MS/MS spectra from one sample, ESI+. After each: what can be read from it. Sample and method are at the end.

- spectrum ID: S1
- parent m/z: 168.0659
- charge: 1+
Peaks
[168.066]=1.00 [C8H10NO3+ precursor]
[96.044]=0.42 [C5H6NO+ (loss of C3H4O2)]
[72.045]=0.11 [C3H6NO+ (loss of C5H4O2)]
[73.029]=0.07 [C3H5O2+ (loss of C5H5NO)]
[68.050]=0.03 [C4H6N+ (loss of C4H4O3)]
[112.051]=0.02
[97.048]=0.02
[122.060]=0.02 [C7H8NO+ (loss of CH2O2)]
[94.065]=0.02
[150.067]=0.02
[95.060]=0.02
[80.050]=0.01
[126.055]=0.01
[150.055]=0.01
[110.060]=0.01
[123.045]=0.01
[123.055]=0.01
[95.049]=0.01
-> Composition C8H10NO3+; not identified further. Confidence 0.99. RT = 654 s Collision energy 53.
Possible structures for C8H10NO3 [M]+ (probability): 3-(3-hydroxypyridin-1-ium-1-yl)propanoate, O=C(O)CC[n+]1cccc(O)c1, p=30%; 2-(3-hydroxypyridin-1-ium-1-yl)propanoic acid, CC(C(=O)O)[n+]1cccc(O)c1, p=6%; none of these, p=64%

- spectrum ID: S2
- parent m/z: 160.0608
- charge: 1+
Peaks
[114.055]=1.00 [C5H8NO2+ (loss of CH2O2)]
[90.055]=0.56 [C3H8NO2+ (loss of C3H2O2)]
[114.092]=0.55
[160.061]=0.25 [C6H10NO4+ precursor]
[70.065]=0.17 [C4H8N+ (loss of C2H2O4)]
[86.060]=0.10 [C4H8NO+ (loss of C2H2O3)]
[115.087]=0.09
[100.076]=0.07
[115.059]=0.06
[68.050]=0.06 [C4H6N+ (loss of C2H4O4)]
[69.034]=0.05 [C4H5O+ (loss of C2H5NO3)]
[142.086]=0.05
[96.044]=0.04 [C5H6NO+ (loss of CH2O2 + H2O)]
[55.018]=0.04 [C3H3O+ (loss of C3H7NO3)]
[84.045]=0.04
[70.029]=0.03
[115.095]=0.03
[98.060]=0.03
-> Ion C6H10NO4+, likely [M+H]+ of C6H9NO4; structure open. Confidence 0.91. RT = 667 s Collision energy 53.
Possible structures for C6H9NO4 [M+H]+ (probability): 5-hydroxy-6-oxopiperidine-2-carboxylic acid, O=C1NC(C(=O)O)CCC1O, p=21%; none of these, p=79%

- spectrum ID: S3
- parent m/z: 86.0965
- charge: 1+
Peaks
[69.070]=1.00 [C5H9+ (loss of NH3)]
[86.097]=0.95 [C5H12N+ precursor]
[57.058]=0.30
[56.050]=0.20 [C3H6N+ (loss of C2H6)]
[58.065]=0.09 [C3H8N+ (loss of C2H4)]
[53.003]=0.06
[70.074]=0.06
[67.054]=0.03
[71.073]=0.02
[70.065]=0.02
[58.061]=0.01
-> Composition C5H12N+; not identified further. May be an in-source fragment. Confidence 1.00. RT = 664 s Collision energy 53.

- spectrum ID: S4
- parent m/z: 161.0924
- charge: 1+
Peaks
[114.055]=1.00 [C5H8NO2+ (loss of CH5NO)]
[58.065]=0.62 [C3H8N+ (loss of C3H5NO3)]
[114.092]=0.39
[59.073]=0.16
[86.060]=0.11 [C4H8NO+ (loss of C2H5NO2)]
[70.065]=0.10 [C4H8N+ (loss of C2H5NO3)]
[96.081]=0.08
[115.059]=0.07
[68.050]=0.06 [C4H6N+ (loss of C2H7NO3)]
[142.087]=0.06
[69.034]=0.05 [C4H5O+ (loss of C2H8N2O2)]
[96.044]=0.05 [C5H6NO+ (loss of CH7NO2)]
[84.045]=0.05 [C4H6NO+ (loss of C2H7NO2)]
[90.055]=0.04
[115.095]=0.03
[98.060]=0.03
[70.029]=0.03
[142.050]=0.03
-> Ion C6H13N2O3+, likely [M+NH4]+ of C6H9NO3; structure open. Confidence 0.81. RT = 684 s Collision energy 53.

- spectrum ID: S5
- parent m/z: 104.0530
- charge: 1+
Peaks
[61.011]=1.00 [C2H5S+ (loss of C2H5N)]
[56.050]=0.23 [C3H6N+ (loss of CH4S)]
[60.081]=0.04
[86.060]=0.03
[62.014]=0.02
[87.044]=0.02
[58.065]=0.01
[57.053]=0.01
[104.053]=0.01 [C4H10NS+ precursor]
-> Composition C4H10NS+; not identified further. May be an in-source fragment. Confidence 1.00. RT = 681 s Collision energy 53.

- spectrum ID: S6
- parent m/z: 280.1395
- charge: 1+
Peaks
[130.087]=1.00 [C6H12NO2+ (loss of C5H10O5)]
[84.081]=0.47 [C5H10N+ (loss of C6H12O7)]
[280.138]=0.20 [C11H22NO7+ precursor]
[102.092]=0.20 [C5H12NO+ (loss of C6H10O6)]
[262.130]=0.10
[72.081]=0.09 [C4H10N+]
[70.065]=0.09 [C4H8N+]
[131.090]=0.08
[120.081]=0.07 [C8H10N+ (loss of C3H12O7)]
[56.050]=0.05 [C3H6N+]
[67.054]=0.04 [C5H7+]
[235.144]=0.04
[82.065]=0.04
[148.097]=0.03
[234.133]=0.03
[244.118]=0.03
[95.061]=0.03
[68.050]=0.03
-> Ion C11H22NO7+, likely [M+H]+ of C11H21NO7; structure open. Confidence 0.98. RT = 672 s Collision energy 53.

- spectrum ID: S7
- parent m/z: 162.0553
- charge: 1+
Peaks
[162.055]=1.00 [C9H8NO2+ precursor]
[89.039]=0.22 [C7H5+ (loss of C2H3NO2)]
[116.050]=0.22 [C8H6N+ (loss of CH2O2)]
[134.060]=0.10 [C8H8NO+ (loss of CO)]
[126.055]=0.09
[144.045]=0.09 [C9H6NO+ (loss of H2O)]
[144.066]=0.04
[116.107]=0.03
[84.045]=0.03
[98.060]=0.03
[116.071]=0.03
[90.055]=0.02
[107.049]=0.02 [C7H7O+ (loss of C2HNO)]
[118.086]=0.02
[117.052]=0.02
[98.097]=0.02
[90.042]=0.02
[79.054]=0.02 [C6H7+ (loss of C3HNO2)]
-> Composition C9H8NO2+; not identified further. May be an in-source fragment. Confidence 1.00. RT = 640 s Collision energy 53.

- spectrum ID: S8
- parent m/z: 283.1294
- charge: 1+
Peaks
[84.081]=1.00 [C5H10N+ (loss of C8H9NO5)]
[130.087]=0.72 [C6H12NO2+ (loss of C7H7NO3)]
[283.130]=0.29 [C13H19N2O5+ precursor]
[154.050]=0.29 [C7H8NO3+ (loss of C6H11NO2)]
[70.065]=0.20 [C4H8N+]
[140.035]=0.15 [C6H6NO3+ (loss of C7H13NO2)]
[112.039]=0.14 [C5H6NO2+ (loss of C8H13NO3)]
[95.061]=0.14 [C5H7N2+ (loss of C8H12O5)]
[110.071]=0.11
[134.097]=0.07 [C9H12N+ (loss of C4H7NO5)]
[67.054]=0.07 [C5H7+]
[131.090]=0.06
[85.084]=0.06
[83.061]=0.06 [C4H7N2+]
[264.099]=0.05
[80.050]=0.05 [C5H6N+]
[68.050]=0.05 [C4H6N+]
[192.102]=0.05 [C11H14NO2+ (loss of C2H5NO3)]
-> Tentative composition C13H19N2O5+. Confidence 0.51. RT = 685 s Collision energy 53.

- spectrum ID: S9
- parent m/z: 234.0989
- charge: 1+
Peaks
[234.099]=1.00 [C10H12N5O2+ precursor]
[95.061]=0.05 [C5H7N2+ (loss of C5H5N3O2)]
[216.088]=0.05 [C10H10N5O+ (loss of H2O)]
[148.062]=0.05 [C6H6N5+ (loss of C4H6O2)]
[119.035]=0.04 [C5H3N4+ (loss of C5H9NO2)]
[96.044]=0.03 [C5H6NO+ (loss of C5H6N4O)]
[188.093]=0.03 [C9H10N5+ (loss of CH2O2)]
[170.081]=0.03
[136.062]=0.02 [C5H6N5+ (loss of C5H6O2)]
[190.098]=0.02
[160.062]=0.02 [C7H6N5+ (loss of C3H6O2)]
[186.078]=0.02 [C9H8N5+ (loss of CH4O2)]
[142.087]=0.02
[216.123]=0.02
[121.051]=0.02 [C5H5N4+ (loss of C5H7NO2)]
[68.050]=0.02 [C4H6N+ (loss of C6H6N4O2)]
[70.065]=0.02 [C4H8N+ (loss of C6H4N4O2)]
[137.046]=0.02 [C5H5N4O+ (loss of C5H7NO)]
-> Ion C10H12N5O2+, likely [M+H]+ of C10H11N5O2; structure open. Confidence 0.97. RT = 641 s Collision energy 53.
Possible structures for C10H11N5O2 [M+H]+ (probability): 1-(7H-purin-6-yl)pyrrolidine-3-carboxylic acid, O=C(O)C1CCN(c2ncnc3nc[nH]c23)C1, p=50%; none of these, p=50%

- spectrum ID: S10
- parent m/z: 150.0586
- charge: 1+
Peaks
[104.053]=1.00 [C4H10NS+ (loss of CH2O2)]
[61.011]=0.76 [C2H5S+ (loss of C3H7NO2)]
[56.050]=0.66 [C3H6N+ (loss of C2H6O2S)]
[133.032]=0.63 [C5H9O2S+ (loss of NH3)]
[102.055]=0.29 [C4H8NO2+ (loss of CH4S)]
[150.059]=0.12 [C5H12NO2S+ precursor]
[87.026]=0.11 [C4H7S+ (loss of CH5NO2)]
[74.024]=0.08 [C2H4NO2+ (loss of C3H8S)]
[74.060]=0.08 [C3H8NO+ (loss of C2H4OS)]
[106.049]=0.08
[105.057]=0.06
[134.036]=0.05
[63.007]=0.05
[57.053]=0.04
[135.028]=0.04
[84.045]=0.03 [C4H6NO+ (loss of CH6OS)]
[85.028]=0.03 [C4H5O2+ (loss of CH7NS)]
[62.014]=0.02
-> Level 2: Methionine | C5H11NO2S | [M+H]+ | C(CC(N)C(=O)O)SC Isomers are not excluded. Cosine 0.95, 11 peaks. RT = 681 s Collision energy 53.

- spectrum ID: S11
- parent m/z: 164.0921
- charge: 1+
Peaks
[100.076]=1.00 [C5H10NO+ (loss of CH2O2 + H2O)]
[83.049]=0.65 [C5H7O+ (loss of CH7NO3)]
[146.081]=0.54 [C6H12NO3+ (loss of H2O)]
[101.060]=0.49 [C5H9O2+ (loss of CH5NO2)]
[108.045]=0.38
[128.071]=0.36 [C6H10NO2+ (loss of 2 H2O)]
[118.086]=0.36 [C5H12NO2+ (loss of CH2O2)]
[82.065]=0.28 [C5H8N+ (loss of CH6O4)]
[75.044]=0.25 [C3H7O2+ (loss of C3H7NO2)]
[67.054]=0.24 [C5H7+ (loss of CH7NO4)]
[56.050]=0.23 [C3H6N+ (loss of C3H8O4)]
[57.034]=0.23 [C3H5O+ (loss of C3H9NO3)]
[126.055]=0.22
[60.045]=0.20 [C2H6NO+ (loss of C4H8O3)]
[85.029]=0.19 [C4H5O2+ (loss of C2H9NO2)]
[91.054]=0.18
[58.065]=0.17 [C3H8N+ (loss of C3H6O4)]
[69.034]=0.15 [C4H5O+ (loss of C2H9NO3)]
-> Ion C6H14NO4+, likely [M+H]+ of C6H13NO4; structure open. Confidence 0.93. RT = 637 s Collision energy 53.

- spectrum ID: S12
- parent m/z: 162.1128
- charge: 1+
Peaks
[162.113]=1.00 [C7H16NO3+ precursor]
[58.065]=0.40 [C3H8N+ (loss of C4H8O3)]
[59.073]=0.10
[115.059]=0.03
[90.055]=0.02 [C3H8NO2+ (loss of C4H8O)]
[117.055]=0.02 [C5H9O3+ (loss of C2H7N)]
[99.044]=0.02 [C5H7O2+ (loss of C2H9NO)]
[69.034]=0.02 [C4H5O+ (loss of C3H11NO2)]
[116.071]=0.02 [C5H10NO2+ (loss of C2H6O)]
[60.081]=0.02
[115.095]=0.01
[73.029]=0.01
[102.092]=0.01
[70.065]=0.01
[144.066]=0.01
[114.055]=0.01
[84.081]=0.01
[85.029]=0.01
-> Composition C7H16NO3+; not identified further. Confidence 1.00. RT = 684 s Collision energy 53.

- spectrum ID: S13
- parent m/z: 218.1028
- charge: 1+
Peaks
[84.081]=1.00 [C5H10N+ (loss of C4H6O5)]
[130.087]=0.51 [C6H12NO2+ (loss of C3H4O3)]
[218.103]=0.27 [C9H16NO5+ precursor]
[172.097]=0.18 [C8H14NO3+ (loss of CH2O2)]
[70.065]=0.13 [C4H8N+ (loss of C5H8O5)]
[156.103]=0.08 [C8H14NO2+ (loss of CH2O3)]
[200.106]=0.07
[67.054]=0.05 [C5H7+ (loss of C4H9NO5)]
[154.087]=0.05 [C8H12NO2+ (loss of CH2O2 + H2O)]
[156.088]=0.04
[84.045]=0.04 [C4H6NO+ (loss of C5H10O4)]
[200.092]=0.04 [C9H14NO4+ (loss of H2O)]
[95.060]=0.04
[128.071]=0.04
[68.050]=0.03
[56.050]=0.03
[82.065]=0.03
[137.060]=0.02
-> Composition C9H16NO5+; not identified further. Likely class: Carboxylic acids and derivatives. Confidence 1.00. RT = 682 s Collision energy 53.

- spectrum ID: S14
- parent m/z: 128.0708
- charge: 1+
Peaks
[82.065]=1.00 [C5H8N+ (loss of CH2O2)]
[128.071]=0.52 [C6H10NO2+ precursor]
[100.076]=0.09 [C5H10NO+ (loss of CO)]
[55.055]=0.07 [C4H7+ (loss of C2H3NO2)]
[83.069]=0.05
[84.045]=0.04 [C4H6NO+ (loss of C2H4O)]
[86.060]=0.04 [C4H8NO+ (loss of C2H2O)]
[69.034]=0.04
[70.065]=0.02
[111.055]=0.02
[83.049]=0.02
[58.065]=0.02
[81.034]=0.02
[53.039]=0.02
[71.049]=0.01
[111.044]=0.01
-> Composition C6H10NO2+; not identified further. Confidence 1.00. RT = 668 s Collision energy 53.

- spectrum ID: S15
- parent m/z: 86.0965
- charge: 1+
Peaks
[86.097]=1.00 [C5H12N+ precursor]
[69.070]=0.50 [C5H9+ (loss of NH3)]
[57.058]=0.18
[53.003]=0.15
[58.065]=0.09 [C3H8N+ (loss of C2H4)]
[56.050]=0.09 [C3H6N+ (loss of C2H6)]
[68.997]=0.04
[57.034]=0.03
[65.077]=0.02
-> Composition C5H12N+; not identified further. May be an in-source fragment. Confidence 1.00. RT = 643 s Collision energy 53.

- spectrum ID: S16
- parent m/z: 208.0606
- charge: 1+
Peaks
[162.055]=1.00 [C9H8NO2+ (loss of CH2O2)]
[116.050]=0.17 [C8H6N+ (loss of C2H4O4)]
[163.059]=0.11
[89.039]=0.09 [C7H5+ (loss of C3H5NO4)]
[190.050]=0.09 [C10H8NO3+ (loss of H2O)]
[134.060]=0.06 [C8H8NO+ (loss of C2H2O3)]
[144.045]=0.05 [C9H6NO+ (loss of CH2O2 + H2O)]
[92.050]=0.04 [C6H6N+ (loss of C4H4O4)]
[208.061]=0.03 [C10H10NO4+ precursor]
[65.039]=0.02
[107.049]=0.02
[106.065]=0.01
[117.052]=0.01
[79.054]=0.01
[148.040]=0.01
[191.054]=0.01
[91.054]=0.01
-> Composition C10H10NO4+; not identified further. Likely class: Indoles and derivatives. Confidence 1.00. RT = 651 s Collision energy 53.

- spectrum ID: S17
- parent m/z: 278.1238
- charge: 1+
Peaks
[260.113]=1.00 [C11H18NO6+ (loss of H2O)]
[278.123]=0.70 [C11H20NO7+ precursor]
[70.065]=0.58 [C4H8N+]
[185.072]=0.44
[187.087]=0.35
[242.103]=0.32 [C11H16NO5+ (loss of 2 H2O)]
[84.081]=0.32 [C5H10N+ (loss of C6H10O7)]
[232.119]=0.22 [C10H18NO5+ (loss of CH2O2)]
[130.087]=0.21 [C6H12NO2+ (loss of C5H8O5)]
[85.029]=0.19 [C4H5O2+ (loss of C7H15NO5)]
[259.130]=0.16
[261.117]=0.16
[115.050]=0.12
[68.050]=0.12 [C4H6N+]
[80.050]=0.12 [C5H6N+ (loss of C6H14O7)]
[116.071]=0.12 [C5H10NO2+ (loss of C6H10O5)]
[214.108]=0.12 [C10H16NO4+ (loss of CH2O2 + H2O)]
[81.034]=0.12 [C5H5O+ (loss of C6H15NO6)]
-> Ion C11H20NO7+, likely [M+H]+ of C11H19NO7; structure open. Confidence 0.92. RT = 685 s Collision energy 53.
Possible structures for C11H19NO7 [M+H]+ (probability): O=C(CN1CCCC1C(=O)O)C(O)C(O)C(O)CO, p=16%; N-(1-Deoxy-1-fructosyl)proline, O=C(O)C1CCCN1CC1(O)OC(CO)C(O)C1O, p=15%; O=C(O)C1CCCN1CC1(O)OCC(O)C(O)C1O, p=9%; none of these, p=60%

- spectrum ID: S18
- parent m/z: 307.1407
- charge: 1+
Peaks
[307.140]=1.00 [C14H19N4O4+ precursor]
[202.098]=0.45 [C11H12N3O+ (loss of C3H7NO3)]
[150.066]=0.17 [C7H8N3O+ (loss of C7H11NO3)]
[70.065]=0.16 [C4H8N+]
[204.114]=0.13 [C11H14N3O+ (loss of C3H5NO3)]
[265.130]=0.11 [C12H17N4O3+ (loss of C2H2O)]
[220.108]=0.08 [C11H14N3O2+ (loss of C3H5NO2)]
[290.124]=0.07
[247.119]=0.07 [C12H15N4O2+ (loss of C2H4O2)]
[289.130]=0.07 [C14H17N4O3+ (loss of H2O)]
[203.102]=0.06
[248.103]=0.05 [C12H14N3O3+ (loss of C2H5NO)]
[108.045]=0.05 [C6H6NO+ (loss of C8H13N3O3)]
[134.048]=0.05 [C7H6N2O+•]
[149.059]=0.05 [C7H7N3O+•]
[72.081]=0.04 [C4H10N+]
[81.034]=0.04 [C5H5O+]
[80.050]=0.04 [C5H6N+]
-> Ion C14H19N4O4+, likely [M+H]+ of C14H18N4O4; structure open. Likely class: Carboxylic acids and derivatives. Confidence 0.99. RT = 656 s Collision energy 53.
Possible structures for C14H18N4O4 [M+H]+ (probability): CC(=O)NC(CCCNc1nc2ccc(O)cc2[nH]1)C(=O)O (in silico), p=15%; none of these, p=85%

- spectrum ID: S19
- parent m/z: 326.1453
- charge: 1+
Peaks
[70.065]=1.00 [C4H8N+]
[81.034]=0.79 [C5H5O+]
[84.081]=0.69 [C5H10N+]
[111.044]=0.65 [C6H7O2+]
[69.034]=0.37 [C4H5O+]
[116.071]=0.29 [C5H10NO2+]
[85.029]=0.26 [C4H5O2+]
[97.029]=0.26 [C5H5O2+]
[195.113]=0.24
[225.076]=0.24 [C11H13O5+ (loss of CH11NO4)]
[72.081]=0.24 [C4H10N+]
[213.076]=0.22 [C10H13O5+ (loss of C2H11NO4)]
[91.054]=0.17 [C7H7+]
[307.129]=0.15
[130.087]=0.15 [C6H12NO2+ (loss of C6H12O7)]
[291.108]=0.15 [C12H19O8+ (loss of H2O + NH3)]
[67.054]=0.15 [C5H7+]
[95.049]=0.15 [C6H7O+]
-> Composition C12H24NO9+; not identified further. This ion alone may not settle the call. Confidence 0.92. RT = 639 s Collision energy 53.

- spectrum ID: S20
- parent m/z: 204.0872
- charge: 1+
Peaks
[186.077]=1.00 [C8H12NO4+ (loss of H2O)]
[84.045]=0.56 [C4H6NO+ (loss of C4H8O4)]
[142.050]=0.32 [C6H8NO3+ (loss of C2H6O2)]
[130.050]=0.31 [C5H8NO3+ (loss of C3H6O2)]
[114.055]=0.25 [C5H8NO2+ (loss of C3H6O3)]
[68.050]=0.25 [C4H6N+ (loss of C4H8O5)]
[204.087]=0.19 [C8H14NO5+ precursor]
[140.071]=0.12 [C7H10NO2+ (loss of CH2O2 + H2O)]
[187.080]=0.10
[168.066]=0.07 [C8H10NO3+ (loss of 2 H2O)]
[94.065]=0.05 [C6H8N+ (loss of C2H6O5)]
[112.076]=0.05 [C6H10NO+ (loss of C2H4O4)]
[158.081]=0.04
[57.034]=0.03
[82.065]=0.03
[85.048]=0.02
[56.050]=0.02
[96.045]=0.02
-> Composition C8H14NO5+; not identified further. Confidence 1.00. RT = 638 s Collision energy 53.

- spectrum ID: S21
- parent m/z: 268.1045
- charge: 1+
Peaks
[137.046]=1.00 [C5H5N4O+ (loss of C5H9NO3)]
[152.057]=0.22 [C5H6N5O+ (loss of C5H8O3)]
[110.035]=0.08 [C4H4N3O+ (loss of C6H10N2O3)]
[119.035]=0.05 [C5H3N4+ (loss of C5H11NO4)]
[94.040]=0.03
[82.040]=0.03
[153.041]=0.02
[153.062]=0.01
[137.024]=0.01
-> Level 4: C10H13N5O4 | [M+H]+. RT = 649 s Collision energy 53.

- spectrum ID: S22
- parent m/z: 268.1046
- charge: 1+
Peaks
[152.057]=1.00 [C5H6N5O+ (loss of C5H8O3)]
[268.103]=0.82 [C10H14N5O4+ precursor]
[136.062]=0.65 [C5H6N5+ (loss of C5H8O4)]
[153.041]=0.22 [C5H5N4O2+ (loss of C5H9NO2)]
[137.046]=0.15 [C5H5N4O+ (loss of C5H9NO3)]
[84.081]=0.11 [C5H10N+ (loss of C5H4N4O4)]
[110.035]=0.10 [C4H4N3O+ (loss of C6H10N2O3)]
[70.065]=0.09 [C4H8N+ (loss of C6H6N4O4)]
[135.030]=0.09 [C5H3N4O+ (loss of C5H11NO3)]
[69.034]=0.08 [C4H5O+ (loss of C6H9N5O3)]
[71.049]=0.06 [C4H7O+ (loss of C6H7N5O3)]
[153.061]=0.05
[222.098]=0.05
[81.034]=0.05 [C5H5O+ (loss of C5H9N5O3)]
[119.035]=0.04 [C5H3N4+ (loss of C5H11NO4)]
[251.102]=0.04
[128.045]=0.03
[110.071]=0.03
-> Ion C10H14N5O4+, likely [M+H]+ of C10H13N5O4; structure open. Likely class: Purine nucleosides. Confidence 0.95. RT = 688 s Collision energy 53.
Possible structures for C10H13N5O4 [M+H]+ (probability): 2'-Deoxyguanosine, N=c1nc(O)c2ncn(C3CC(O)C(CO)O3)c2[nH]1, p=20%; O=c1[nH]c(NC2CC(O)C(CO)O2)nc2nc[nH]c12, p=4%; none of these, p=76%

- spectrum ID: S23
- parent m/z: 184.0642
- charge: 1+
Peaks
[104.107]=1.00 [C5H14NO+ (loss of SO3)]
[184.064]=0.67 [C5H14NO4S+ precursor]
[60.081]=0.18 [C3H10N+ (loss of C2H4O4S)]
[105.110]=0.07
[58.065]=0.06 [C3H8N+ (loss of C2H6O4S)]
[110.071]=0.06
[86.097]=0.04 [C5H12N+ (loss of H2O4S)]
[156.077]=0.04
[71.073]=0.02
[83.061]=0.01
[59.073]=0.01
-> Composition C5H14NO4S+; not identified further. Confidence 1.00. RT = 674 s Collision energy 53.

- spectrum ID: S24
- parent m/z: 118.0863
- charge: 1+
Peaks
[72.081]=1.00 [C4H10N+ (loss of CH2O2)]
[118.086]=0.21 [C5H12NO2+ precursor]
[73.084]=0.06
[70.065]=0.03
-> Composition C5H12NO2+; not identified further. Confidence 0.99. RT = 681 s Collision energy 53.

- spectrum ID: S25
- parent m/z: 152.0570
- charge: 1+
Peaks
[152.057]=1.00 [C5H6N5O+ precursor]
[110.035]=0.07 [C4H4N3O+ (loss of CH2N2)]
[135.030]=0.05 [C5H3N4O+ (loss of NH3)]
[128.046]=0.05
[80.024]=0.02 [C3H2N3+ (loss of C2H4N2O)]
[82.040]=0.02 [C3H4N3+ (loss of C2H2N2O)]
[107.035]=0.02 [C4H3N4+ (loss of CH3NO)]
[109.051]=0.01 [C4H5N4+ (loss of HNCO)]
[93.008]=0.01 [C4HN2O+ (loss of CH5N3)]
[134.046]=0.01 [C5H4N5+ (loss of H2O)]
[65.014]=0.01 [C3HN2+ (loss of C2H5N3O)]
-> Composition C5H6N5O+; not identified further. Confidence 1.00. RT = 648 s Collision energy 53.

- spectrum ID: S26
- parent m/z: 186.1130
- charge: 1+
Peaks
[70.065]=1.00 [C4H8N+ (loss of C5H8O3)]
[186.113]=0.39 [C9H16NO3+ precursor]
[104.107]=0.15 [C5H14NO+ (loss of C4H2O2)]
[168.102]=0.12 [C9H14NO2+ (loss of H2O)]
[105.111]=0.11
[128.071]=0.10 [C6H10NO2+ (loss of C3H6O)]
[109.076]=0.05
[95.061]=0.05
[122.097]=0.04 [C8H12N+ (loss of CH2O2 + H2O)]
[169.096]=0.04
[60.081]=0.04
[151.087]=0.04
[68.050]=0.03
[94.065]=0.03
[100.076]=0.03
[126.092]=0.03
[116.071]=0.02
[99.044]=0.02
-> Composition C9H16NO3+; not identified further. Confidence 0.99. RT = 684 s Collision energy 53.

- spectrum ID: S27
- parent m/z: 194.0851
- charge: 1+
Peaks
[102.055]=1.00 [C4H8NO2+ (loss of C3H8OS)]
[130.087]=0.40 [C6H12NO2+ (loss of CH4OS)]
[194.083]=0.37 [C7H16NO3S+ precursor]
[84.081]=0.18 [C5H10N+ (loss of C2H6O3S)]
[58.065]=0.11 [C3H8N+ (loss of C4H8O3S)]
[149.027]=0.11 [C5H9O3S+ (loss of C2H7N)]
[176.092]=0.10
[135.044]=0.08
[107.049]=0.08 [C7H7O+ (loss of H9NO2S)]
[86.097]=0.06 [C5H12N+ (loss of C2H4O3S)]
[134.068]=0.06
[106.073]=0.05
[176.057]=0.05
[124.040]=0.05
[103.059]=0.04
[72.081]=0.04
[74.060]=0.03
[148.076]=0.03
-> Ion C7H16NO3S+, likely [M+H]+ of C7H15NO3S; structure open. Likely class: Carboxylic acids and derivatives. Confidence 0.93. RT = 640 s Collision energy 53.
Possible structures for C7H15NO3S [M+H]+ (probability): CCNC(CCS(C)=O)C(=O)O (in silico), p=19%; none of these, p=81%

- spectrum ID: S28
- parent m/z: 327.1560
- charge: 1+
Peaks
[81.034]=1.00 [C5H5O+]
[327.157]=0.65 [C15H23N2O6+ precursor]
[70.065]=0.60 [C4H8N+]
[84.081]=0.37 [C5H10N+]
[116.071]=0.21 [C5H10NO2+]
[111.044]=0.17 [C6H7O2+]
[69.034]=0.17 [C4H5O+]
[85.029]=0.11 [C4H5O2+]
[113.060]=0.11 [C6H9O2+]
[95.049]=0.10 [C6H7O+]
[310.127]=0.10
[110.071]=0.10
[91.054]=0.09 [C7H7+]
[128.071]=0.08 [C6H10NO2+ (loss of C9H13NO4)]
[227.104]=0.08
[67.054]=0.08 [C5H7+]
[282.029]=0.08
[80.050]=0.08 [C5H6N+]
-> Formula only (level 4): C15H22N2O6, [M+H]+. RT = 649 s Collision energy 53.

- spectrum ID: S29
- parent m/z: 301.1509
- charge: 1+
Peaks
[301.151]=1.00 [C12H21N4O5+ precursor]
[70.065]=0.59 [C4H8N+]
[196.109]=0.30 [C9H14N3O2+ (loss of C3H7NO3)]
[259.141]=0.13 [C10H19N4O4+ (loss of C2H2O)]
[74.060]=0.13 [C3H8NO+]
[144.078]=0.12 [C5H10N3O2+ (loss of C7H11NO3)]
[116.071]=0.09 [C5H10NO2+ (loss of C7H11N3O3)]
[158.094]=0.08
[283.140]=0.08 [C12H19N4O4+ (loss of H2O)]
[158.082]=0.06 [C7H12NO3+ (loss of C5H9N3O2)]
[71.049]=0.06 [C4H7O+]
[56.050]=0.05 [C3H6N+]
[84.081]=0.05 [C5H10N+]
[284.123]=0.05
[68.050]=0.05 [C4H6N+]
[242.114]=0.05 [C10H16N3O4+ (loss of C2H5NO)]
[144.066]=0.04 [C6H10NO3+ (loss of C6H11N3O2)]
[256.131]=0.04
-> Ion C12H21N4O5+, likely [M+H]+ of C12H20N4O5; structure open. Likely class: Carboxylic acids and derivatives. Confidence 0.87. RT = 658 s Collision energy 53.

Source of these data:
Source given for the study: Mus musculus
Instrument: Thermo Q Exactive Orbitrap
This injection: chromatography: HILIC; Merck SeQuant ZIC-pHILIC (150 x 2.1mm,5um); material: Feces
Data set: Human to mouse microbiota transfer model demonstrates disease-modifying effects of the short-chain fatty acid biotherapy modified microbiota
